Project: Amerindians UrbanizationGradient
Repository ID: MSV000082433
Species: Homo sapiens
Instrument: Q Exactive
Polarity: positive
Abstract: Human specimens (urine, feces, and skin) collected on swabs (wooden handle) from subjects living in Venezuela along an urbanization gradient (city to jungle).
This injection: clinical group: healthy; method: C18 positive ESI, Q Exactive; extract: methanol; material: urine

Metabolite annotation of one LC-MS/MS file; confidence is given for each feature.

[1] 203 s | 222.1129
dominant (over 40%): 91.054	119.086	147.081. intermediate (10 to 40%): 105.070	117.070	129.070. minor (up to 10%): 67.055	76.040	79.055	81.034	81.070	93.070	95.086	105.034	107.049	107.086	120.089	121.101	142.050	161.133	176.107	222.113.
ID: Ion formula C12H16NO3+; adduct and structure open. Likely class: Carboxylic acids and derivatives.
Peak assignments: 76.040 C2H6NO2+; 79.055 C6H7+; 91.054 C7H7+; 93.070 C7H9+; 105.034 C7H5O+; 105.070 C8H9+; 107.049 C7H7O+; 117.070 C9H9+; 119.086 C9H11+; 129.070 C10H9+; 147.081 C10H11O+; 222.113 C12H16NO3+ precursor

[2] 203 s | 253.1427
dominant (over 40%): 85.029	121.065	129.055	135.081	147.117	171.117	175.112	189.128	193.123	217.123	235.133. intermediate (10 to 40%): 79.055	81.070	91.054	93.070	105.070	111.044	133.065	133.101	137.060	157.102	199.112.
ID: Ion formula C14H21O4+; adduct and structure open.
Peak assignments: 79.055 C6H7+; 81.070 C6H9+; 85.029 C4H5O2+; 91.054 C7H7+; 93.070 C7H9+; 105.070 C8H9+; 111.044 C6H7O2+; 121.065 C8H9O+; 129.055 C6H9O3+; 133.065 C9H9O+; 133.101 C10H13+; 135.081 C9H11O+; 137.060 C8H9O2+; 147.117 C11H15+; 157.102 C12H13+; 171.117 C13H15+; 175.112 C12H15O+; 189.128 C13H17O+; 193.123 C12H17O2+; 199.112 C14H15O+; 217.123 C14H17O2+; 235.133 C14H19O3+

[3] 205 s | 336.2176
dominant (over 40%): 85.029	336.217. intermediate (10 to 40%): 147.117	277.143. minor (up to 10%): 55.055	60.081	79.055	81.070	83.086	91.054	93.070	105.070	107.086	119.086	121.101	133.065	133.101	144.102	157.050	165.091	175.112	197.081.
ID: Ion formula C19H30NO4+; adduct and structure open. Likely class: Fatty Acyls.
Peak assignments: 60.081 C3H10N+; 85.029 C4H5O2+; 91.054 C7H7+; 105.070 C8H9+; 119.086 C9H11+; 133.101 C10H13+; 147.117 C11H15+; 157.050 C7H9O4+; 175.112 C12H15O+; 197.081 C10H13O4+; 277.143 C16H21O4+; 336.217 C19H30NO4+ precursor

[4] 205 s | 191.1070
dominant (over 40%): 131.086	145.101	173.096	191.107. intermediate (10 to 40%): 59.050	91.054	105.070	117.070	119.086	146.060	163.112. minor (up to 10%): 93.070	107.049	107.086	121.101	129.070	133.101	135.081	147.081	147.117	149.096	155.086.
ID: Ion formula C12H15O2+; adduct and structure open.
Peak assignments: 59.050 C3H7O+; 91.054 C7H7+; 93.070 C7H9+; 105.070 C8H9+; 107.049 C7H7O+; 107.086 C8H11+; 117.070 C9H9+; 119.086 C9H11+; 121.101 C9H13+; 129.070 C10H9+; 131.086 C10H11+; 133.101 C10H13+; 135.081 C9H11O+; 145.101 C11H13+; 147.081 C10H11O+; 147.117 C11H15+; 149.096 C10H13O+; 155.086 C12H11+; 163.112 C11H15O+; 173.096 C12H13O+; 191.107 C12H15O2+ precursor

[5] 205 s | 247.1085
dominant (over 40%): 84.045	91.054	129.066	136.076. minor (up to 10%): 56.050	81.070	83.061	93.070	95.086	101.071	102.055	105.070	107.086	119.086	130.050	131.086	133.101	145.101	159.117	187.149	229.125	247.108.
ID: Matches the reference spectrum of Antineoplaston A10. Formula C13H14N2O3, ion [M+H]+, structure O=C1CCC(NC(=O)Cc2ccccc2)C(=O)N1. Belongs to Organic acids and derivatives / Carboxylic acids and derivatives.
Peak assignments: 56.050 C3H6N+; 83.061 C4H7N2+; 84.045 C4H6NO+; 91.054 C7H7+ benzyl/tropylium; 101.071 C4H9N2O+; 129.066 C5H9N2O2+ from *NC1CCC(=O)NC1=O; 136.076 C8H10NO+ from *NC(=O)Cc1ccccc1; 247.108 C13H15N2O3+ precursor

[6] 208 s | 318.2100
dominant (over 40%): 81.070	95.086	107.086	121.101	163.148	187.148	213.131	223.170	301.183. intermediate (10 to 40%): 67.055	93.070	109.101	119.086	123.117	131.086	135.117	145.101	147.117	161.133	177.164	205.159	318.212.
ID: Best ion formula, uncertain: C16H32NO3S+.
Peak assignments: 67.055 C5H7+; 81.070 C6H9+; 93.070 C7H9+; 95.086 C7H11+; 107.086 C8H11+; 109.101 C8H13+; 119.086 C9H11+; 121.101 C9H13+; 123.117 C9H15+; 131.086 C10H11+; 135.117 C10H15+; 145.101 C11H13+; 147.117 C11H15+; 161.133 C12H17+; 163.148 C12H19+; 177.164 C13H21+; 187.148 C14H19+; 205.159 C14H21O+; 213.131 C12H21OS+; 223.170 C14H23O2+; 301.183 C16H29O3S+; 318.212 C16H32NO3S+ precursor

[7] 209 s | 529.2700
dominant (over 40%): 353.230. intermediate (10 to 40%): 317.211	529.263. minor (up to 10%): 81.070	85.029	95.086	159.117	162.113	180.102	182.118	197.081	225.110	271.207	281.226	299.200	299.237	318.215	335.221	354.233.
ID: Unknown.

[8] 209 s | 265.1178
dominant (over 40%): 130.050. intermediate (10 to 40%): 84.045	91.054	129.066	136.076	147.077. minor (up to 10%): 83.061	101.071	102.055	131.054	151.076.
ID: [M+H]+ of Phenylacetylglutamine (C13H16N2O4); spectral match. NC(=O)CCC(NC(=O)Cc1ccccc1)C(=O)O. (Organic acids and derivatives / Carboxylic acids and derivatives).
Peak assignments: 83.061 C4H7N2+; 84.045 C4H6NO+; 91.054 C7H7+ benzyl/tropylium; 101.071 C4H9N2O+; 102.055 C4H8NO2+; 129.066 C5H9N2O2+; 130.050 C5H8NO3+ from *C(CCC(N)=O)C(=O)O; 136.076 C8H10NO+ from *NC(=O)Cc1ccccc1; 147.077 C5H11N2O3+ from *NC(CCC(N)=O)C(=O)O

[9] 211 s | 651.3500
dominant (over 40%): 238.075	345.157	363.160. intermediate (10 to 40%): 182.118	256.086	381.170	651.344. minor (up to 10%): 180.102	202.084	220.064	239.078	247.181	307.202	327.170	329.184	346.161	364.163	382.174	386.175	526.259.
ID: Not annotated.

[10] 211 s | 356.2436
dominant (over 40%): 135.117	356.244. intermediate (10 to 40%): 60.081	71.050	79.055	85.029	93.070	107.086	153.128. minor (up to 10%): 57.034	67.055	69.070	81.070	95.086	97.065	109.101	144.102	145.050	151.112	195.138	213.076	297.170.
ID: Fragments are those of a acylcarnitine. Mass fits CAR 12:2;O, C19H33NO5, as [M+H]+. Only the carbons, unsaturation and extra oxygens of the chain are known.
Peak assignments: 57.034 C3H5O+; 60.081 C3H10N+; 67.055 C5H7+; 69.070 C5H9+; 71.050 C4H7O+; 79.055 C6H7+; 81.070 C6H9+; 85.029 C4H5O2+; 93.070 C7H9+; 95.086 C7H11+; 97.065 C6H9O+; 107.086 C8H11+; 109.101 C8H13+; 135.117 C10H15+; 144.102 C7H14NO2+; 145.050 C6H9O4+; 151.112 C10H15O+; 153.128 C10H17O+; 195.138 C12H19O2+; 213.076 C10H13O5+; 297.170 C16H25O5+; 356.244 C19H34NO5+ precursor

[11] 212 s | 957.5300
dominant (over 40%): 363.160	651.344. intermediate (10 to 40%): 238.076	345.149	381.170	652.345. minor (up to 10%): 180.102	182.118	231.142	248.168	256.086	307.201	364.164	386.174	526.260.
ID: No annotation.

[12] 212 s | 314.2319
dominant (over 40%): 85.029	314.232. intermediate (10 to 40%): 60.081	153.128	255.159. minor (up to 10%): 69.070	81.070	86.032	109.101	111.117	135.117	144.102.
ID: Level 3: CAR 10:1 | C17H31NO4 | [M+H]+. Double-bond position and branching are not determined.
Peak assignments: 60.081 C3H10N+; 69.070 C5H9+; 81.070 C6H9+; 85.029 C4H5O2+; 135.117 C10H15+; 153.128 C10H17O+; 255.159 C14H23O4+; 314.232 C17H32NO4+ precursor

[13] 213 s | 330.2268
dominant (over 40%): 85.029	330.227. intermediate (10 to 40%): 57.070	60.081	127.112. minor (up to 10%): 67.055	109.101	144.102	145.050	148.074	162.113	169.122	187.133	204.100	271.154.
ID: Lipid: CAR 10:1;O (C17H31NO5, [M+H]+). Only the carbons, unsaturation and extra oxygens of the chain are known.
Peak assignments: 57.070 C4H9+; 60.081 C3H10N+; 85.029 C4H5O2+; 109.101 C8H13+; 127.112 C8H15O+; 144.102 C7H14NO2+; 145.050 C6H9O4+; 162.113 C7H16NO3+; 169.122 C10H17O2+; 187.133 C10H19O3+; 271.154 C14H23O5+; 330.227 C17H32NO5+ precursor

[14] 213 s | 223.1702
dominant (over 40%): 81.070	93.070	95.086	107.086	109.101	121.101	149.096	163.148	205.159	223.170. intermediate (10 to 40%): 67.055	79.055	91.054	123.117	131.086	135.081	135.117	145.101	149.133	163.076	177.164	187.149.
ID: Ion formula C14H23O2+; adduct and structure open.
Peak assignments: 67.055 C5H7+; 79.055 C6H7+; 81.070 C6H9+; 91.054 C7H7+; 93.070 C7H9+; 95.086 C7H11+; 107.086 C8H11+; 109.101 C8H13+; 121.101 C9H13+; 123.117 C9H15+; 135.081 C9H11O+; 135.117 C10H15+; 145.101 C11H13+; 149.096 C10H13O+; 149.133 C11H17+; 163.148 C12H19+; 177.164 C13H21+; 187.149 C14H19+; 205.159 C14H21O+; 223.170 C14H23O2+ precursor

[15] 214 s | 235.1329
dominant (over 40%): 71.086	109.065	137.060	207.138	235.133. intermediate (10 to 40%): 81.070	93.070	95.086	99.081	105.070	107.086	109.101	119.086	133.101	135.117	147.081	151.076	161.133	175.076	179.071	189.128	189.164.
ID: Ion formula C14H19O3+; adduct and structure open.
Peak assignments: 71.086 C5H11+; 81.070 C6H9+; 93.070 C7H9+; 95.086 C7H11+; 99.081 C6H11O+; 105.070 C8H9+; 107.086 C8H11+; 109.065 C7H9O+; 109.101 C8H13+; 119.086 C9H11+; 133.101 C10H13+; 135.117 C10H15+; 137.060 C8H9O2+; 147.081 C10H11O+; 151.076 C9H11O2+; 161.133 C12H17+; 175.076 C11H11O2+; 179.071 C10H11O3+; 189.128 C13H17O+; 207.138 C13H19O2+; 235.133 C14H19O3+ precursor

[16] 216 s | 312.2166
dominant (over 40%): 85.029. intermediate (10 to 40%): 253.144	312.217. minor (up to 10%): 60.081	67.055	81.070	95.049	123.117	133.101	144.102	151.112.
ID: Lipid: CAR 10:2 (C17H29NO4, [M+H]+).
Peak assignments: 60.081 C3H10N+; 81.070 C6H9+; 85.029 C4H5O2+; 123.117 C9H15+; 151.112 C10H15O+; 253.144 C14H21O4+; 312.217 C17H30NO4+ precursor

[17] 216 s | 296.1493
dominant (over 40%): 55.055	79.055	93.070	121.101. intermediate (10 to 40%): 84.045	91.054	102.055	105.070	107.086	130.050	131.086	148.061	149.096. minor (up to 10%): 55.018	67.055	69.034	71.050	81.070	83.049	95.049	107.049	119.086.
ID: C15H22NO5+; most likely C15H21NO5 as [M+H]+. No structure assigned. Likely class: Carboxylic acids and derivatives.
Peak assignments: 55.055 C4H7+; 67.055 C5H7+; 69.034 C4H5O+; 71.050 C4H7O+; 79.055 C6H7+; 81.070 C6H9+; 83.049 C5H7O+; 84.045 C4H6NO+; 91.054 C7H7+; 93.070 C7H9+; 95.049 C6H7O+; 102.055 C4H8NO2+; 105.070 C8H9+; 107.049 C7H7O+; 107.086 C8H11+; 121.101 C9H13+; 130.050 C5H8NO3+; 131.086 C10H11+; 148.061 C5H10NO4+; 149.096 C10H13O+

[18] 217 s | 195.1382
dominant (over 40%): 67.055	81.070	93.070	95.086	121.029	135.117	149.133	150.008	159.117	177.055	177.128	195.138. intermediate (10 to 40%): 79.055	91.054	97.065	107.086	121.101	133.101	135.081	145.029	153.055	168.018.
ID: Ion formula C12H19O2+; adduct and structure open.
Peak assignments: 67.055 C5H7+; 79.055 C6H7+; 81.070 C6H9+; 91.054 C7H7+; 93.070 C7H9+; 95.086 C7H11+; 97.065 C6H9O+; 107.086 C8H11+; 121.101 C9H13+; 133.101 C10H13+; 135.081 C9H11O+; 135.117 C10H15+; 149.133 C11H17+; 159.117 C12H15+; 177.128 C12H17O+; 195.138 C12H19O2+ precursor

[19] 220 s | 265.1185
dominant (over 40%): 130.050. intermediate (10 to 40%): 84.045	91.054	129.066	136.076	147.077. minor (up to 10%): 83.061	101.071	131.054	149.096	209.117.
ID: [M+H]+ of Phenylacetylglutamine (C13H16N2O4); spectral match. NC(=O)CCC(NC(=O)Cc1ccccc1)C(=O)O A positional isomer or stereoisomer could give the same spectrum. Class: Organic acids and derivatives / Carboxylic acids and derivatives.
Peak assignments: 83.061 C4H7N2+; 84.045 C4H6NO+; 91.054 C7H7+ benzyl/tropylium; 101.071 C4H9N2O+; 129.066 C5H9N2O2+; 130.050 C5H8NO3+ from *C(CCC(N)=O)C(=O)O; 136.076 C8H10NO+ from *NC(=O)Cc1ccccc1; 147.077 C5H11N2O3+ from *NC(CCC(N)=O)C(=O)O

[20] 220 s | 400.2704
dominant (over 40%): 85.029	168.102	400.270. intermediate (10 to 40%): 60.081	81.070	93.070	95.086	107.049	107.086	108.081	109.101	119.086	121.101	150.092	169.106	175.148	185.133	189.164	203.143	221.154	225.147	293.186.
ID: acylcarnitine; CAR 14:2;O2; C21H37NO6; [M+H]+. The places of the oxygens and of any double bond are not determined.
Peak assignments: 60.081 C3H10N+; 81.070 C6H9+; 85.029 C4H5O2+; 93.070 C7H9+; 95.086 C7H11+; 107.049 C7H7O+; 107.086 C8H11+; 108.081 C7H10N+; 109.101 C8H13+; 119.086 C9H11+; 121.101 C9H13+; 150.092 C9H12NO+; 168.102 C9H14NO2+; 175.148 C13H19+; 185.133 C14H17+; 189.164 C14H21+; 203.143 C14H19O+; 221.154 C14H21O2+; 400.270 C21H38NO6+ precursor

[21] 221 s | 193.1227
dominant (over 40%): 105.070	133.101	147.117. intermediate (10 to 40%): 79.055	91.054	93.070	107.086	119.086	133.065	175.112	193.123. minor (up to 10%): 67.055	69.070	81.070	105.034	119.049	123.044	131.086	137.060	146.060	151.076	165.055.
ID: Ion formula C12H17O2+; adduct and structure open. Possibly formed in the source.
Peak assignments: 67.055 C5H7+; 69.070 C5H9+; 79.055 C6H7+; 81.070 C6H9+; 91.054 C7H7+; 93.070 C7H9+; 105.034 C7H5O+; 105.070 C8H9+; 107.086 C8H11+; 119.049 C8H7O+; 119.086 C9H11+; 123.044 C7H7O2+; 131.086 C10H11+; 133.065 C9H9O+; 133.101 C10H13+; 137.060 C8H9O2+; 147.117 C11H15+; 151.076 C9H11O2+; 175.112 C12H15O+; 193.123 C12H17O2+ precursor

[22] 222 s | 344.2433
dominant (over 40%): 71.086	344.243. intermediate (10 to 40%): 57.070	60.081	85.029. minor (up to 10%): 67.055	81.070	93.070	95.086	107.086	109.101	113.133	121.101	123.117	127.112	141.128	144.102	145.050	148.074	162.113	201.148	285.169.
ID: Fragments are those of a acylcarnitine. Mass fits CAR 11:1;O, C18H33NO5, as [M+H]+.
Peak assignments: 57.070 C4H9+; 60.081 C3H10N+; 67.055 C5H7+; 71.086 C5H11+; 81.070 C6H9+; 85.029 C4H5O2+; 93.070 C7H9+; 95.086 C7H11+; 107.086 C8H11+; 109.101 C8H13+; 113.133 C8H17+; 121.101 C9H13+; 123.117 C9H15+; 127.112 C8H15O+; 141.128 C9H17O+; 144.102 C7H14NO2+; 145.050 C6H9O4+; 162.113 C7H16NO3+; 201.148 C11H21O3+; 285.169 C15H25O5+; 344.243 C18H34NO5+ precursor

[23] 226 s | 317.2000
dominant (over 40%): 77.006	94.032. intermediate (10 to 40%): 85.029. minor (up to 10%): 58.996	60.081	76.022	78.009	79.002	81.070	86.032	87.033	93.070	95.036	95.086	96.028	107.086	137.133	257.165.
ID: Unassigned.

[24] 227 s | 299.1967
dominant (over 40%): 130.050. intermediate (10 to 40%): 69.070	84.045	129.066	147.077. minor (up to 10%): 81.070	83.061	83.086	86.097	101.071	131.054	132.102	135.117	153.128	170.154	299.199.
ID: Ion formula C15H27N2O4+; adduct and structure open. Likely class: Carboxylic acids and derivatives.
Peak assignments: 69.070 C5H9+; 83.061 C4H7N2+; 83.086 C6H11+; 84.045 C4H6NO+; 86.097 C5H12N+; 101.071 C4H9N2O+; 129.066 C5H9N2O2+; 130.050 C5H8NO3+; 147.077 C5H11N2O3+; 153.128 C10H17O+; 170.154 C10H20NO+; 299.199 C15H27N2O4+ precursor

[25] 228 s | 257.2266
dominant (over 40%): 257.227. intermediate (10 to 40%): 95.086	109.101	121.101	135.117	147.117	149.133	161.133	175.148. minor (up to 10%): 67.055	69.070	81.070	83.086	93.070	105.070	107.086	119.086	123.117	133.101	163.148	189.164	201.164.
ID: Ion formula C19H29+; adduct and structure open. Likely class: Steroids and steroid derivatives.
Ranked candidates: Androstane-3,17-diol, CC12CCC3C(CCC4CC(O)CCC43C)C1CCC2O as [M+H-2H2O]+ 0.10; CC12CCCC1C1CC=C3CC(O)CCC3(C)C1CC2 as [M+H-H2O]+ 0.09; CC12CCCC=C1CCC1C2CCC2(C)C(O)CCC12 as [M+H-H2O]+ 0.09; not listed 0.72
Peak assignments: 67.055 C5H7+; 69.070 C5H9+; 81.070 C6H9+; 83.086 C6H11+; 93.070 C7H9+; 95.086 C7H11+; 105.070 C8H9+; 107.086 C8H11+; 109.101 C8H13+; 119.086 C9H11+; 121.101 C9H13+; 123.117 C9H15+; 133.101 C10H13+; 135.117 C10H15+; 147.117 C11H15+; 149.133 C11H17+; 161.133 C12H17+; 163.148 C12H19+; 175.148 C13H19+; 189.164 C14H21+; 201.164 C15H21+; 257.227 C19H29+ precursor
